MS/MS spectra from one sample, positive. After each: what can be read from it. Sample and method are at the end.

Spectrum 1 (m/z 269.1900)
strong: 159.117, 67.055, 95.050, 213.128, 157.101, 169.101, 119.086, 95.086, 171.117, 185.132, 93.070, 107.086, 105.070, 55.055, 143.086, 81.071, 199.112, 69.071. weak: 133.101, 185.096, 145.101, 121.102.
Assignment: Ion formula C19H25O+; adduct and structure open. Confidence 1.00. Observed at 9.2 min.
Annotated peaks: 55.055 C4H7+ | 67.055 C5H7+ | 69.071 C5H9+ | 81.071 C6H9+ | 93.070 C7H9+ | 95.050 C6H7O+ | 95.086 C7H11+ | 105.070 C8H9+ | 107.086 C8H11+ | 119.086 C9H11+ | 121.102 C9H13+ | 133.101 C10H13+ | 143.086 C11H11+ | 145.101 C11H13+ | 157.101 C12H13+ | 159.117 C12H15+ | 169.101 C13H13+ | 171.117 C13H15+ (loss of C6H10O) | 185.096 C13H13O+ (loss of C6H12) | 185.132 C14H17+ (loss of C5H8O) | 199.112 C14H15O+ (loss of C5H10) | 213.128 C15H17O+ (loss of C4H8)

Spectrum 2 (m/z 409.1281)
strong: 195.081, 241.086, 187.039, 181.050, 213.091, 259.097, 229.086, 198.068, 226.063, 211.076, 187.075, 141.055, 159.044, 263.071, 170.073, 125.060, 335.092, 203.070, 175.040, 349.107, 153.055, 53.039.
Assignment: Level 4: C23H21O7+. Observed at 9.3 min.
Annotated peaks: 53.039 C4H5+ | 125.060 C7H9O2+ | 141.055 C7H9O3+ | 153.055 C8H9O3+ | 159.044 C10H7O2+ | 170.073 C12H10O+• | 175.040 C10H7O3+ | 181.050 C9H9O4+ | 187.039 C11H7O3+ | 187.075 C12H11O2+ | 195.081 C14H11O+ | 198.068 C13H10O2+• | 203.070 C12H11O3+ | 211.076 C14H11O2+ | 213.091 C14H13O2+ | 226.063 C14H10O3+• | 229.086 C14H13O3+ | 241.086 C15H13O3+ | 259.097 C15H15O4+ | 263.071 C17H11O3+ | 335.092 C20H15O5+ (loss of C3H6O2) | 349.107 C21H17O5+ (loss of C2H4O2)

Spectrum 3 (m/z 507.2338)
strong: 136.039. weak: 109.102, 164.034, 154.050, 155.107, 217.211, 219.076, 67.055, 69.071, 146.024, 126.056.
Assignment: Ion formula C25H35N2O9+; adduct and structure open. Likely class: Benzene and substituted derivatives. Confidence 1.00. Observed at 9.3 min.
Annotated peaks: 67.055 C5H7+ | 69.071 C5H9+ | 109.102 C8H13+ | 136.039 C7H6NO2+ | 154.050 C7H8NO3+ | 155.107 C9H15O2+ | 164.034 C8H6NO3+ | 219.076 C11H11N2O3+

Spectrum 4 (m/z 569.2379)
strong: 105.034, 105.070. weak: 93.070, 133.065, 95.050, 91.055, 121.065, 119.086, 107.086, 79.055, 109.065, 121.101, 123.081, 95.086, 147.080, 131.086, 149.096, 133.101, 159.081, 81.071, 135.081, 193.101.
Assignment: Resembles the [M+H]+ spectrum of Baccatin III (CC(=O)OC1=C2C(C)C(O)CC(O)(C(OC(=O)c3ccccc3)C3C4(OC(C)=O)COC4CC(O)C3(C)C1=O)C2(C)C, m/z 587.2487); the precursor differs by -H2O. That gives C31H37O10+. Probably water lost: an anhydro form, or an in-source dehydration ion of the same compound; the site is not known. The link is tentative. Observed at 9.4 min.
Annotated peaks: 79.055 C6H7+ | 81.071 C6H9+ | 91.055 C7H7+ | 93.070 C7H9+ | 95.050 C6H7O+ | 95.086 C7H11+ | 105.034 C7H5O+ | 105.070 C8H9+ | 107.086 C8H11+ | 109.065 C7H9O+ | 119.086 C9H11+ | 121.065 C8H9O+ | 121.101 C9H13+ | 123.081 C8H11O+ | 131.086 C10H11+ | 133.065 C9H9O+ | 133.101 C10H13+ | 135.081 C9H11O+ | 147.080 C10H11O+ | 149.096 C10H13O+ | 159.081 C11H11O+ | 193.101 C15H13+

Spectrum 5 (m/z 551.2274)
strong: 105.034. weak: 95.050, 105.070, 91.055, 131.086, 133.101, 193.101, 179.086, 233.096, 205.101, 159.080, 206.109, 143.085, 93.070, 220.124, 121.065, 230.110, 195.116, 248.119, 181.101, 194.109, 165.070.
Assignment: Ion formula C31H35O9+; adduct and structure open. Confidence 0.98. Observed at 9.4 min.
Chance of each structure: Baccatin III, CC(=O)OC1C(=O)C2(C)C(O)CC3OCC3(OC(C)=O)C2C(OC(=O)c2ccccc2)C2(O)CC(O)C(C)=C1C2(C)C as [M+H-2H2O]+ 26% | C=C1C(=O)C=CC2(C)C(OC(C)=O)C(OC(=O)c3ccccc3)C3=C(C)C(=O)CC3(C(C)(C)O)C(OC(C)=O)C12 as [M+H]+ 6% | not listed 68%
Annotated peaks: 91.055 C7H7+ | 93.070 C7H9+ | 95.050 C6H7O+ | 105.034 C7H5O+ | 105.070 C8H9+ | 121.065 C8H9O+ | 131.086 C10H11+ | 133.101 C10H13+ | 143.085 C11H11+ | 159.080 C11H11O+ | 165.070 C13H9+ | 179.086 C14H11+ | 181.101 C14H13+ | 193.101 C15H13+ | 195.116 C15H15+ | 205.101 C16H13+ | 233.096 C17H13O+

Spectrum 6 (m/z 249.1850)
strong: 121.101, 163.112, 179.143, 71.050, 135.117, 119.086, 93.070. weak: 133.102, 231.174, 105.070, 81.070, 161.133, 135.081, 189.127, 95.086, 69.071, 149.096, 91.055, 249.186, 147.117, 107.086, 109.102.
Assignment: C16H25O2+; most likely C16H24O2 as [M+H]+. No structure assigned. Confidence 0.90. Observed at 9.5 min.
Annotated peaks: 69.071 C5H9+ | 71.050 C4H7O+ | 81.070 C6H9+ | 91.055 C7H7+ | 93.070 C7H9+ | 95.086 C7H11+ | 105.070 C8H9+ | 107.086 C8H11+ | 109.102 C8H13+ | 119.086 C9H11+ | 121.101 C9H13+ | 133.102 C10H13+ | 135.081 C9H11O+ | 135.117 C10H15+ | 147.117 C11H15+ | 149.096 C10H13O+ | 161.133 C12H17+ (loss of C4H8O2) | 163.112 C11H15O+ (loss of C5H10O) | 179.143 C12H19O+ (loss of C4H6O) | 189.127 C13H17O+ (loss of C3H8O) | 231.174 C16H23O+ (loss of H2O) | 249.186 C16H25O2+ (precursor)

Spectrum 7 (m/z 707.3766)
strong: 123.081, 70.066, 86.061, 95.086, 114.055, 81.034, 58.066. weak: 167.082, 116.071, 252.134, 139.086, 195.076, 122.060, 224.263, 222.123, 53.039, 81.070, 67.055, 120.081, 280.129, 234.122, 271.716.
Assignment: Ion formula C37H51N6O8+; adduct and structure open. Likely class: Peptidomimetics. Confidence 0.96. Observed at 9.5 min.
Annotated peaks: 53.039 C4H5+ | 58.066 C3H8N+ | 67.055 C5H7+ | 70.066 C4H8N+ | 81.034 C5H5O+ | 81.070 C6H9+ | 86.061 C4H8NO+ | 95.086 C7H11+ | 114.055 C5H8NO2+ | 116.071 C5H10NO2+ | 120.081 C8H10N+ | 122.060 C7H8NO+ | 123.081 C8H11O+ | 139.086 C7H11N2O+ | 167.082 C8H11N2O2+ | 252.134 C12H18N3O3+

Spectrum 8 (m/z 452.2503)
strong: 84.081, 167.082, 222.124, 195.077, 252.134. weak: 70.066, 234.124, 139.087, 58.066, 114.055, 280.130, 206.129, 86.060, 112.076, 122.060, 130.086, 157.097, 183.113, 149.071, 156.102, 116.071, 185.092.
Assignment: Ion formula C21H34N5O6+; adduct and structure open. Confidence 0.99. Observed at 9.6 min.
Annotated peaks: 58.066 C3H8N+ | 70.066 C4H8N+ | 84.081 C5H10N+ | 86.060 C4H8NO+ | 112.076 C6H10NO+ | 114.055 C5H8NO2+ | 122.060 C7H8NO+ | 130.086 C6H12NO2+ | 139.087 C7H11N2O+ | 157.097 C7H13N2O2+ | 167.082 C8H11N2O2+ | 183.113 C9H15N2O2+ | 195.077 C9H11N2O3+ | 206.129 C11H16N3O+ | 222.124 C11H16N3O2+ | 234.124 C12H16N3O2+ | 252.134 C12H18N3O3+ | 280.130 C13H18N3O4+

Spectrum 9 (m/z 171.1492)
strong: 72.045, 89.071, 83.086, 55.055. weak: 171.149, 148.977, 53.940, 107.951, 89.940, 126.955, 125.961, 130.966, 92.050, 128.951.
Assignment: C9H19N2O+; most likely C9H18N2O as [M+H]+. No structure assigned. Confidence 0.92. Observed at 9.6 min.
Chance of each structure for C9H18N2O [M+H]+: 3-Cyclohexyl-1,1-dimethylurea, CN(C)C(=O)NC1CCCCC1 37% | not listed 63%
Annotated peaks: 55.055 C4H7+ | 72.045 C3H6NO+ (loss of C6H13N) | 83.086 C6H11+ (loss of C3H8N2O) | 89.071 C3H9N2O+ (loss of C6H10) | 171.149 C9H19N2O+ (precursor)

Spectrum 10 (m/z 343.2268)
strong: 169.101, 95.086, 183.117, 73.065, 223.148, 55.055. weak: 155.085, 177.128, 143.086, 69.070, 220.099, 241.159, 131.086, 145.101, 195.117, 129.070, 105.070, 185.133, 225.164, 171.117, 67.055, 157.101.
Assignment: Ion formula C22H31O3+; adduct and structure open. Confidence 1.00. Observed at 9.6 min.
Annotated peaks: 55.055 C4H7+ | 67.055 C5H7+ | 69.070 C5H9+ | 73.065 C4H9O+ | 95.086 C7H11+ | 105.070 C8H9+ | 129.070 C10H9+ | 131.086 C10H11+ | 143.086 C11H11+ | 145.101 C11H13+ | 155.085 C12H11+ | 157.101 C12H13+ | 169.101 C13H13+ | 171.117 C13H15+ | 177.128 C12H17O+ | 183.117 C14H15+ | 185.133 C14H17+ | 195.117 C15H15+ | 223.148 C17H19+ | 225.164 C17H21+ | 241.159 C17H21O+

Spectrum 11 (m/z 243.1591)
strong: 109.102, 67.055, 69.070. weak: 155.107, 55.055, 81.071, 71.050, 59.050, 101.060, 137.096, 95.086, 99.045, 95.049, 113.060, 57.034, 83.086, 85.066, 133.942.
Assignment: C13H23O4+; most likely C13H22O4 as [M+H]+. No structure assigned. Confidence 0.93. Observed at 9.6 min.
Chance of each structure for C13H22O4 [M+H]+: (4-butyl-2-methyl-5-oxooxolan-3-yl) 2-methylpropanoate, CCCCC1C(=O)OC(C)C1OC(=O)C(C)C 25% | not listed 75%
Annotated peaks: 55.055 C4H7+ | 59.050 C3H7O+ | 67.055 C5H7+ | 69.070 C5H9+ | 71.050 C4H7O+ | 81.071 C6H9+ | 95.086 C7H11+ | 99.045 C5H7O2+ | 101.060 C5H9O2+ | 109.102 C8H13+ | 137.096 C9H13O+ | 155.107 C9H15O2+ (loss of C4H8O2)

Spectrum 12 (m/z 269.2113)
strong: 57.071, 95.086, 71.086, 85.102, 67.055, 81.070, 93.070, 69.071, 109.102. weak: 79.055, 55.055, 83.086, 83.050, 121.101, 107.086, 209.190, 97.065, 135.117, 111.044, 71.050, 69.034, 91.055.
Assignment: Ion formula C16H29O3+; adduct and structure open. Confidence 1.00. Observed at 9.7 min.
Annotated peaks: 55.055 C4H7+ | 57.071 C4H9+ | 67.055 C5H7+ | 69.071 C5H9+ | 71.086 C5H11+ | 79.055 C6H7+ | 81.070 C6H9+ | 83.050 C5H7O+ | 83.086 C6H11+ | 85.102 C6H13+ | 93.070 C7H9+ | 95.086 C7H11+ | 97.065 C6H9O+ | 107.086 C8H11+ | 109.102 C8H13+ | 121.101 C9H13+ | 135.117 C10H15+ | 209.190 C14H25O+ (loss of C2H4O2)

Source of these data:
Instrument: Q Exactive HF
Preparation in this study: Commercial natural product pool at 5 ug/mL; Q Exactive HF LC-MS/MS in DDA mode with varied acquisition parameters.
Material: commercial natural products pool
Method: DDA, NCE 50
Dose: 5 ug/mL
Data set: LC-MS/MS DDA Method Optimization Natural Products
